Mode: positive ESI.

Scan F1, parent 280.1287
abundant: 120.0807 [C8H10N+ phenylalanine immonium]; 166.0862 [C9H12NO2+ (piece *NC(Cc1ccccc1)C(=O)O)]; 175.0866 [C10H11N2O+]; 200.0705 [C12H10NO2+ (loss of CH8N2O2)]
less abundant: 70.0654 [C4H8N+]; 72.0810 [C4H10N+]; 86.0965 [C5H12N+]; 87.0553 [C3H7N2O+]; 88.0392; 177.1022 [C10H13N2O+]; 221.0920 [C11H13N2O3+ (piece *C(N)C(=O)NC(Cc1ccccc1)C(=O)O)]; 235.1077; 246.0758; 263.1022 [C13H15N2O4+ (loss of NH3)]
Annotation?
C13H17N3O4, seen as [M+H]+. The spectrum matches asparaginyl-phenylalanine, NC(=O)CC(N)C(=O)NC(Cc1ccccc1)C(=O)O (MSI level 2). Class: Organic acids and derivatives / Carboxylic acids and derivatives. It comes off at 51 s.

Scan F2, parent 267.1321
abundant: 73.0286 [C3H5O2+]; 74.0603 [C3H8NO+]; 89.0597 [C4H9O2+]; 120.0807 [C8H10N+]; 166.0863 [C9H12NO2+]
less abundant: 56.0500 [C3H6N+]; 70.0654 [C4H8N+]; 72.0810 [C4H10N+]; 84.0807 [C5H10N+]; 86.0964 [C5H12N+]; 133.0859 [C6H13O3+]; 136.0756 [C8H10NO+]; 221.1278 [C12H17N2O2+ (loss of CH2O2)]; 267.1342 [precursor]
What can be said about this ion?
C13H18N2O4, [M+H]+: H-Thr-Phe-OH or an isomer (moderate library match). O=C(O)C(Cc1ccccc1)NC(=O)C(N)C(C)O. Belongs to Carboxylic acids and derivatives. It comes off at 52 s.

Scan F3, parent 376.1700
abundant: 84.0444 [C4H6NO+]; 86.0965 [C5H12N+]; 102.0549 [C4H8NO2+]; 132.1018 [C6H14NO2+]; 181.0608 [C8H9N2O3+]; 217.0821 [C8H13N2O5+]; 245.0764 [C9H13N2O6+]
less abundant: 70.0653 [C4H8N+]; 72.0810 [C4H10N+]; 88.0393 [C3H6NO2+]; 116.0704 [C5H10NO2+]; 180.1019 [C10H14NO2+]; 199.0711 [C8H11N2O4+]; 201.1231 [C9H17N2O3+]
Which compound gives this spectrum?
Ion C15H26N3O8+, likely [M+H]+ of C15H25N3O8; structure open. Class: Polypeptides. It comes off at 52 s.
Candidates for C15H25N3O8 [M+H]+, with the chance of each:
- Asp-Glu-Leu, CC(C)CC(NC(=O)C(CCC(=O)O)NC(=O)C(N)CC(=O)O)C(=O)O, p=0.10
- Asp-Glu-Ile, CCC(C)C(NC(=O)C(CCC(=O)O)NC(=O)C(N)CC(=O)O)C(=O)O, p=0.07
- Glu-Asp-Ile, CCC(C)C(NC(=O)C(CC(=O)O)NC(=O)C(N)CCC(=O)O)C(=O)O, p=0.04
- not listed, p=0.79

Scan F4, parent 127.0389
abundant: 81.0336 [C5H5O+ (loss of CH2O2)]; 109.0283 [C6H5O2+ (loss of H2O)]
less abundant: 84.9597; 127.0389 [precursor]
low abundance: 102.9701; 110.0315
Best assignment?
Ion formula C6H7O3+; adduct and structure open. It comes off at 53 s.

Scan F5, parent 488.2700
abundant: 70.0654 [C4H8N+]; 72.0810 [C4H10N+]; 86.0964 [C5H12N+]
less abundant: 73.0286 [C3H5O2+]; 89.0598 [C4H9O2+]; 116.0707 [C5H10NO2+]; 129.1019 [C6H13N2O+]; 143.1179 [C7H15N2O+]; 147.0765 [C5H11N2O3+]; 148.0611; 171.1123 [C8H15N2O2+]; 185.1642 [C10H21N2O+]; 199.1805 [C11H23N2O+]; 262.1021 [C9H16N3O6+]
Annotation?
Ion C21H38N5O8+, likely [M+H]+ of C21H37N5O8; structure open. It comes off at 55 s.

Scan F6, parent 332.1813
abundant: 72.0810 [C4H10N+]; 86.0965 [C5H12N+]; 185.1648 [C10H21N2O+]; 187.1077 [C8H15N2O3+]
less abundant: 102.0548 [C4H8NO2+]; 127.0864 [C6H11N2O+]; 132.1018 [C6H14NO2+]; 142.0862 [C7H12NO2+]; 155.0815 [C7H11N2O2+]; 173.0920 [C7H13N2O3+]; 199.1804 [C11H23N2O+]; 201.0867 [C8H13N2O4+]; 213.1596 [C11H21N2O2+]; 215.1027 [C9H15N2O4+]
Which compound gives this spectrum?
Ion C14H26N3O6+, likely [M+H]+ of C14H25N3O6; structure open. It comes off at 55 s.

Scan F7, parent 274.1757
abundant: 72.0810 [C4H10N+]; 86.0964 [C5H12N+]; 115.0865 [C5H11N2O+]; 129.1021 [C6H13N2O+]; 132.1018 [C6H14NO2+]; 143.0815 [C6H11N2O2+]
less abundant: 70.0653 [C4H8N+]; 84.0808 [C5H10N+]; 116.0705 [C5H10NO2+]; 120.0807 [C8H10N+]; 157.0972 [C7H13N2O2+]; 157.1335 [C8H17N2O+]; 175.1064; 203.1387 [C9H19N2O3+ (loss of C3H5NO)]
Identity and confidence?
Ion C12H24N3O4+, likely [M+H]+ of C12H23N3O4; structure open. It comes off at 59 s.

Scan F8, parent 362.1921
abundant: 74.0603 [C3H8NO+]; 86.0965 [C5H12N+]; 140.0706 [C7H10NO2+]; 203.1027 [C8H15N2O4+]; 231.0970 [C9H15N2O5+]
less abundant: 70.0654 [C4H8N+]; 72.0810 [C4H10N+]; 84.0445 [C4H6NO+]; 102.0549 [C4H8NO2+]; 116.0706 [C5H10NO2+]; 120.0804 [C8H10N+]; 132.1019 [C6H14NO2+]; 185.0923 [C8H13N2O3+]; 187.1443 [C9H19N2O2+]
Which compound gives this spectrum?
Ion C15H28N3O7+, likely [M+H]+ of C15H27N3O7; structure open. It comes off at 59 s.

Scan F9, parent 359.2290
abundant: 86.0965 [C5H12N+]
less abundant: 70.0654 [C4H8N+]; 72.0810 [C4H10N+]; 116.0705 [C5H10NO2+]; 129.1022 [C6H13N2O+]; 133.0607 [C4H9N2O3+]; 185.1647 [C10H21N2O+]; 199.1804 [C11H23N2O+]; 213.1597 [C11H21N2O2+]; 227.1754 [C12H23N2O2+]
low abundance: 84.0808 [C5H10N+]; 87.0997; 201.1233; 215.1390 [C10H19N2O3+]
Which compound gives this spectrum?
Ion C16H31N4O5+, likely [M+H]+ of C16H30N4O5; structure open. Class: Polypeptides. It comes off at 62 s.

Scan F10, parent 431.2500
abundant: 72.0810 [C4H10N+]; 86.0965 [C5H12N+]; 185.1647 [C10H21N2O+]; 201.0868 [C8H13N2O4+]
less abundant: 70.0654 [C4H8N+]; 116.0705 [C5H10NO2+]; 173.1282 [C8H17N2O2+]; 199.1805 [C11H23N2O+]; 201.1231 [C9H17N2O3+]; 203.1026 [C8H15N2O4+]; 213.1597 [C11H21N2O2+]; 216.0978 [C8H14N3O4+]; 219.0979 [C8H15N2O5+]; 231.0972 [C9H15N2O5+]
Which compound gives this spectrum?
Ion C19H35N4O7+, likely [M+H]+ of C19H34N4O7; structure open. Class: Polypeptides. It comes off at 64 s.

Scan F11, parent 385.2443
abundant: 70.0654 [C4H8N+]; 86.0965 [C5H12N+]; 173.0921 [C7H13N2O3+]
less abundant: 72.0810 [C4H10N+]; 116.0705 [C5H10NO2+]; 129.1017 [C6H13N2O+]; 166.0858 [C9H12NO2+]; 171.1491 [C9H19N2O+]; 185.1644 [C10H21N2O+]; 187.1078 [C8H15N2O3+]; 199.1440 [C10H19N2O2+]; 215.1388 [C10H19N2O3+]
low abundance: 87.0443 [C4H7O2+]; 120.0810 [C8H10N+]
What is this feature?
Ion C18H33N4O5+, likely [M+H]+ of C18H32N4O5; structure open. It comes off at 76 s.
Candidates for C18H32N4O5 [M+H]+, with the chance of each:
- CC(C)CC(NC(=O)C(N)C(C)C)C(=O)N1CCCC1C(=O)NCC(=O)O, p=0.11
- CCC(C)C(NC(=O)C(N)C(C)C)C(=O)N1CCCC1C(=O)NCC(=O)O (in silico), p=0.04
- not listed, p=0.85

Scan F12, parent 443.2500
abundant: 70.0654 [C4H8N+]; 72.0810 [C4H10N+]; 86.0964 [C5H12N+]; 215.1390 [C10H19N2O3+]
less abundant: 73.0286 [C3H5O2+]; 89.0597 [C4H9O2+]; 116.0706 [C5H10NO2+]; 120.0807 [C8H10N+]; 162.0912 [C10H12NO+]; 185.1650 [C10H21N2O+]; 201.1238 [C9H17N2O3+]; 213.1600 [C11H21N2O2+]; 231.0972 [C9H15N2O5+]; 244.1288 [C10H18N3O4+]
What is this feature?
Ion C20H35N4O7+, likely [M+H]+ of C20H34N4O7; structure open. Class: Polypeptides. It comes off at 80 s.

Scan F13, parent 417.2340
abundant: 72.0810 [C4H10N+]; 86.0964 [C5H12N+]
less abundant: 70.0653 [C4H8N+]; 116.0705 [C5H10NO2+]; 129.1021 [C6H13N2O+]; 143.1179 [C7H15N2O+]; 171.1125 [C8H15N2O2+]; 173.1285 [C8H17N2O2+]; 185.1646 [C10H21N2O+]; 199.1805 [C11H23N2O+]; 201.1233 [C9H17N2O3+]; 213.1595 [C11H21N2O2+]; 217.1184 [C9H17N2O4+]; 247.1292 [C10H19N2O5+]
Which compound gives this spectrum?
Ion C18H33N4O7+, likely [M+H]+ of C18H32N4O7; structure open. Class: Polypeptides. It comes off at 84 s.

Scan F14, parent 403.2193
abundant: 72.0810 [C4H10N+]; 86.0964 [C5H12N+]
less abundant: 70.0654 [C4H8N+]; 74.0602 [C3H8NO+]; 129.1022 [C6H13N2O+]; 143.1179 [C7H15N2O+]; 157.1336 [C8H17N2O+]; 185.1284 [C9H17N2O2+]; 187.1077 [C8H15N2O3+]; 189.1231 [C8H17N2O3+]; 199.1804 [C11H23N2O+]; 201.1234 [C9H17N2O3+]; 215.1028 [C9H15N2O4+]; 227.1751 [C12H23N2O2+]
What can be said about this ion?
Ion C17H31N4O7+, likely [M+H]+ of C17H30N4O7; structure open. It comes off at 84 s.

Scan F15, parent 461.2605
abundant: 72.0810 [C4H10N+]; 86.0964 [C5H12N+]
less abundant: 70.0654 [C4H8N+]; 102.0549 [C4H8NO2+]; 148.0603 [C5H10NO4+]; 173.1283 [C8H17N2O2+]; 187.1078 [C8H15N2O3+]; 187.1438 [C9H19N2O2+]; 199.1803 [C11H23N2O+]; 201.1232 [C9H17N2O3+]; 215.1388 [C10H19N2O3+]; 217.0822 [C8H13N2O5+]; 247.1289 [C10H19N2O5+]; 261.1442 [C11H21N2O5+]
Best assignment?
Ion C20H37N4O8+, likely [M+H]+ of C20H36N4O8; structure open. Class: Polypeptides. It comes off at 87 s.

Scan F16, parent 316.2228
abundant: 72.0810 [C4H10N+]; 86.0965 [C5H12N+]; 171.1492 [C9H19N2O+]; 199.1803 [C11H23N2O+]
less abundant: 70.0654 [C4H8N+]; 102.0913 [C5H12NO+]; 116.0705 [C5H10NO2+]; 173.1284 [C8H17N2O2+]; 199.1440 [C10H19N2O2+]; 203.1389 [C9H19N2O3+]; 217.1547 [C10H21N2O3+ (loss of C5H9NO)]; 227.1753 [C12H23N2O2+ (loss of C3H7NO2)]
low abundance: 84.0808; 129.1022
Identity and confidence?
Ion C15H30N3O4+, likely [M+H]+ of C15H29N3O4; structure open. It comes off at 89 s.

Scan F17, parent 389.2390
abundant: 72.0810 [C4H10N+]; 86.0965 [C5H12N+]
less abundant: 70.0654 [C4H8N+]; 84.0444 [C4H6NO+]; 84.0809 [C5H10N+]; 89.0597 [C4H9O2+]; 102.0549 [C4H8NO2+]; 116.0705 [C5H10NO2+]; 120.0807 [C8H10N+]; 129.1022 [C6H13N2O+]; 136.0758 [C8H10NO+]; 199.1803 [C11H23N2O+]; 201.1233 [C9H17N2O3+]; 215.1388 [C10H19N2O3+]
Best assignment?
Ion C17H33N4O6+, likely [M+H]+ of C17H32N4O6; structure open. Class: Polypeptides. It comes off at 92 s.

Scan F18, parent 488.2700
abundant: 72.0810 [C4H10N+]; 86.0964 [C5H12N+]
less abundant: 70.0654 [C4H8N+]; 84.0808 [C5H10N+]; 116.0706 [C5H10NO2+]; 129.1021 [C6H13N2O+]; 133.0608 [C4H9N2O3+]; 199.1804 [C11H23N2O+]; 201.1232 [C9H17N2O3+]; 215.1389 [C10H19N2O3+]; 229.1182 [C10H17N2O4+]; 243.1335 [C11H19N2O4+]; 246.1444 [C10H20N3O4+]; 262.1025 [C9H16N3O6+]
Best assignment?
Ion formula C21H38N5O8+; adduct and structure open. It comes off at 92 s.

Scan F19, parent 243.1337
abundant: 84.0444 [C4H6NO+]; 86.0964 [C5H12N+]; 132.1018 [C6H14NO2+]; 197.1283 [C10H17N2O2+ (loss of CH2O2)]
less abundant: 129.0658 [C5H9N2O2+]; 130.0862 [C6H12NO2+]; 141.0657; 243.1326 [precursor]
low abundance: 70.0654 [C4H8N+]
What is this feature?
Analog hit: Pyroglutamylvaline | CC(C)C(NC(=O)C1CCC(=O)N1)C(=O)O | [M+H]+ | delta +14.0157 | +CH2. Likely C11H18N2O4, observed as [M+H]+. Probably one more CH2 (methylated form or homolog); the site is not known. It comes off at 105 s.

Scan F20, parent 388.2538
abundant: 86.0965; 89.0597 [C4H9O2+]; 133.0858 [C6H13O3+]
less abundant: 70.0654; 72.0810; 84.0808; 129.1021; 143.1179; 173.1284; 177.1121 [C8H17O4+]; 201.1234; 239.0815; 283.0706; 371.2276 [C16H35O9+ (loss of NH3)]
Which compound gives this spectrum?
Ion formula C16H38NO9+; adduct and structure open. Class: Organooxygen compounds. It comes off at 108 s.

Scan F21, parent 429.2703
abundant: 70.0654 [C4H8N+]; 86.0965 [C5H12N+]; 173.1284 [C8H17N2O2+]; 229.1546 [C11H21N2O3+]
less abundant: 72.0810 [C4H10N+]; 101.0709 [C4H9N2O+]; 116.0705 [C5H10NO2+]; 129.1022 [C6H13N2O+]; 143.1179 [C7H15N2O+]; 171.1128 [C8H15N2O2+]; 187.1441 [C9H19N2O2+]; 201.1232 [C9H17N2O3+]; 215.1390 [C10H19N2O3+]; 242.1498 [C11H20N3O3+]
What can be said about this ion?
Ion C20H37N4O6+, likely [M+H]+ of C20H36N4O6; structure open. It comes off at 112 s.
Candidates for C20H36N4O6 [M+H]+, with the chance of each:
- CCC(C)C(NC(=O)C1CCCN1C(=O)C(NC(=O)C(N)C(C)O)C(C)C)C(=O)O (in silico), p=0.09
- CC(C)CC(NC(=O)C1CCCN1C(=O)C(NC(=O)C(N)C(C)O)C(C)C)C(=O)O (in silico), p=0.03
- not listed, p=0.88

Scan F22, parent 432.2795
abundant: 86.0964; 89.0597 [C4H9O2+]; 133.0858 [C6H13O3+]
less abundant: 70.0654; 72.0810; 87.0440 [C4H7O2+]; 120.0806; 143.1178; 177.1121 [C8H17O4+]; 415.2536 [C18H39O10+ (loss of NH3)]
low abundance: 129.1021; 171.1127; 173.0921; 243.1329
Best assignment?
Ion formula C18H42NO10+; adduct and structure open. Class: Organooxygen compounds. It comes off at 113 s.

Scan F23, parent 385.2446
abundant: 70.0654 [C4H8N+]; 72.0810 [C4H10N+]; 86.0965 [C5H12N+]; 116.0705 [C5H10NO2+]
less abundant: 84.0809 [C5H10N+]; 120.0807 [C8H10N+]; 129.1022 [C6H13N2O+]; 143.1179 [C7H15N2O+]; 171.1127 [C8H15N2O2+]; 173.1285 [C8H17N2O2+]; 215.1390 [C10H19N2O3+]; 225.1592 [C12H21N2O2+]; 229.1544 [C11H21N2O3+]; 270.1806 [C13H24N3O3+]
Annotation?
Ion C18H33N4O5+, likely [M+H]+ of C18H32N4O5; structure open. It comes off at 114 s.

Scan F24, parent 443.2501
abundant: 70.0654 [C4H8N+]; 72.0810 [C4H10N+]; 86.0965 [C5H12N+]; 116.0705 [C5H10NO2+]
less abundant: 120.0807 [C8H10N+]; 187.1076 [C8H15N2O3+]; 201.1235 [C9H17N2O3+]; 215.1033 [C9H15N2O4+]; 215.1389 [C10H19N2O3+]; 229.1193 [C10H17N2O4+]; 229.1545 [C11H21N2O3+]; 240.0767 [C13H10N3O2+]; 258.0869; 399.1663
What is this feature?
Ion C20H35N4O7+, likely [M+H]+ of C20H34N4O7; structure open. It comes off at 115 s.

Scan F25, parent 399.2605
abundant: 72.0810 [C4H10N+]; 86.0965 [C5H12N+]; 116.0706 [C5H10NO2+]; 157.1336 [C8H17N2O+]; 185.1284 [C9H17N2O2+]
less abundant: 70.0654 [C4H8N+]; 120.0808 [C8H10N+]; 129.1022 [C6H13N2O+]; 143.1178 [C7H15N2O+]; 171.1128 [C8H15N2O2+]; 189.1232 [C8H17N2O3+]; 215.1391 [C10H19N2O3+]; 239.1753 [C13H23N2O2+]; 284.1963 [C14H26N3O3+]
Identity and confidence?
Ion C19H35N4O5+, likely [M+H]+ of C19H34N4O5; structure open. It comes off at 116 s.
Candidates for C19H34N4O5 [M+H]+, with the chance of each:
- CCC(C)C(N)C(=O)NC(C)C(=O)NC(C(=O)N1CCCC1C(=O)O)C(C)C, p=0.05
- CC(C)CC(NC(=O)C(C)N)C(=O)NC(C(=O)N1CCCC1C(=O)O)C(C)C (in silico), p=0.03
- CCC(C)C(NC(=O)C(C)N)C(=O)NC(C(=O)N1CCCC1C(=O)O)C(C)C (in silico), p=0.03
- not listed, p=0.89

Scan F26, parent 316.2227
abundant: 86.0965 [C5H12N+]; 157.1336 [C8H17N2O+]
less abundant: 70.0654 [C4H8N+]; 132.1019 [C6H14NO2+]; 148.0038; 185.1284 [C9H17N2O2+]; 203.1389 [C9H19N2O3+]
low abundance: 72.0810 [C4H10N+]; 158.1370
Identity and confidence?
Ion C15H30N3O4+, likely [M+H]+ of C15H29N3O4; structure open. It comes off at 116 s.
Candidates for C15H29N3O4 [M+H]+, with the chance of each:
- Ala-Ile-Ile, CCC(C)C(NC(=O)C(NC(=O)C(C)N)C(C)CC)C(=O)O, p=0.08
- Ala-Ile-Leu, CCC(C)C(NC(=O)C(C)N)C(=O)NC(CC(C)C)C(=O)O, p=0.06
- Ala-Leu-Ile, CCC(C)C(NC(=O)C(CC(C)C)NC(=O)C(C)N)C(=O)O, p=0.05
- Ala-Leu-Leu, CC(C)CC(NC(=O)C(CC(C)C)NC(=O)C(C)N)C(=O)O, p=0.03
- not listed, p=0.78

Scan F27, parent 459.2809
abundant: 70.0654 [C4H8N+]; 72.0810 [C4H10N+]; 86.0965 [C5H12N+]
less abundant: 84.0444 [C4H6NO+]; 84.0809 [C5H10N+]; 89.0597 [C4H9O2+]; 120.0807 [C8H10N+]; 129.1021 [C6H13N2O+]; 133.0858 [C6H13O3+]; 185.1649 [C10H21N2O+]; 201.1230 [C9H17N2O3+]; 213.1597 [C11H21N2O2+]; 215.1390 [C10H19N2O3+]; 247.1107 [C18H15O+]
Which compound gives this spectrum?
Ion formula C21H39N4O7+; adduct and structure open. It comes off at 116 s.

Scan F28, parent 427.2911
abundant: 70.0654 [C4H8N+]; 72.0810 [C4H10N+]; 86.0965 [C5H12N+]; 116.0705 [C5H10NO2+]; 185.1648 [C10H21N2O+]; 213.1597 [C11H21N2O2+]; 215.1391 [C10H19N2O3+]
less abundant: 120.0807 [C8H10N+]; 129.1023 [C6H13N2O+]; 171.1491 [C9H19N2O+]; 199.1440 [C10H19N2O2+]; 214.1629; 229.1547 [C11H21N2O3+]; 312.2271 [C16H30N3O3+]
Annotation?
Ion C21H39N4O5+, likely [M+H]+ of C21H38N4O5; structure open. It comes off at 120 s.
Candidates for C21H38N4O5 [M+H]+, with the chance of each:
- CC(C)CC(N)C(=O)NC(C(=O)NC(C(=O)N1CCCC1C(=O)O)C(C)C)C(C)C (in silico), p=0.05
- CCC(C)C(N)C(=O)NC(C(=O)NC(C(=O)N1CCCC1C(=O)O)C(C)C)C(C)C (in silico), p=0.05
- not listed, p=0.90

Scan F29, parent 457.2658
abundant: 70.0654 [C4H8N+]; 86.0965 [C5H12N+]; 116.0705 [C5H10NO2+]; 201.1233 [C9H17N2O3+]; 229.1185 [C10H17N2O4+]
less abundant: 72.0810 [C4H10N+]; 120.0807 [C8H10N+]; 200.1392 [C9H18N3O2+]; 229.1543 [C11H21N2O3+]; 342.2016 [C16H28N3O5+]
low abundance: 84.0444; 129.1021 [C6H13N2O+]; 183.1127 [C9H15N2O2+]; 228.1340 [C10H18N3O3+]
What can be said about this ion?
Ion C21H37N4O7+, likely [M+H]+ of C21H36N4O7; structure open. It comes off at 127 s.

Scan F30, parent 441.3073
abundant: 70.0654 [C4H8N+]; 86.0965 [C5H12N+]; 116.0706 [C5H10NO2+]; 185.1649 [C10H21N2O+]; 213.1598 [C11H21N2O2+]; 215.1392 [C10H19N2O3+]; 227.1755 [C12H23N2O2+]; 229.1547 [C11H21N2O3+]
less abundant: 72.0810 [C4H10N+]; 199.1804 [C11H23N2O+]; 326.2436 [C17H32N3O3+]
low abundance: 120.0807; 214.1630; 230.1580
Which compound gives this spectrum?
Ion C22H41N4O5+, likely [M+H]+ of C22H40N4O5; structure open. Class: Polypeptides. It comes off at 130 s.

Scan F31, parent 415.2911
abundant: 86.0965 [C5H12N+]; 89.0598
less abundant: 70.0654 [C4H8N+]; 72.0811 [C4H10N+]; 133.0859; 143.1179 [C7H15N2O+]; 171.1129 [C8H15N2O2+]; 188.0683; 199.1804 [C11H23N2O+]; 227.1752 [C12H23N2O2+]; 245.1860 [C12H25N2O3+]; 267.1676 [C9H23N4O5+]
low abundance: 87.0441 [C4H7O2+]; 116.0705
Best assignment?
Ion C20H39N4O5+, likely [M+H]+ of C20H38N4O5; structure open. It comes off at 138 s.

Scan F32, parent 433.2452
abundant: 70.0654 [C4H8N+]; 86.0965 [C5H12N+]; 116.0705 [C5H10NO2+]; 120.0808 [C8H10N+]
less abundant: 72.0811 [C4H10N+]; 84.0445 [C4H6NO+]; 84.0810 [C5H10N+]; 89.0598; 102.0552 [C4H8NO2+]; 129.1024 [C6H13N2O+]; 133.0861; 136.0762 [C8H10NO+]; 143.1178 [C7H15N2O+]; 263.1386 [C14H19N2O3+]
What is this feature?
Ion C22H33N4O5+, likely [M+H]+ of C22H32N4O5; structure open. Class: Polypeptides. It comes off at 140 s.
Candidates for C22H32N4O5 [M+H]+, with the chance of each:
- CC(N)C(=O)NC(C(=O)NC(Cc1ccccc1)C(=O)N1CCCC1C(=O)O)C(C)C (in silico), p=0.14
- not listed, p=0.86

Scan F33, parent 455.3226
abundant: 86.0965 [C5H12N+]; 116.0706 [C5H10NO2+]; 199.1805 [C11H23N2O+]; 227.1755 [C12H23N2O2+]; 229.1547 [C11H21N2O3+]
less abundant: 70.0654 [C4H8N+]; 340.2599 [C18H34N3O3+]
low abundance: 72.0810; 120.0806; 228.1787; 230.1580
Annotation?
Ion C23H43N4O5+, likely [M+H]+ of C23H42N4O5; structure open. Class: Polypeptides. It comes off at 142 s.

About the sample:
Source given for the study: environmental samples
MS platform: Q Exactive
Preparation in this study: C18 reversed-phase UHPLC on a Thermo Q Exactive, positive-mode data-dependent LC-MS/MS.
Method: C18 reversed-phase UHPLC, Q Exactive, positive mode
Title: EMP 500 Metabolomics
Repository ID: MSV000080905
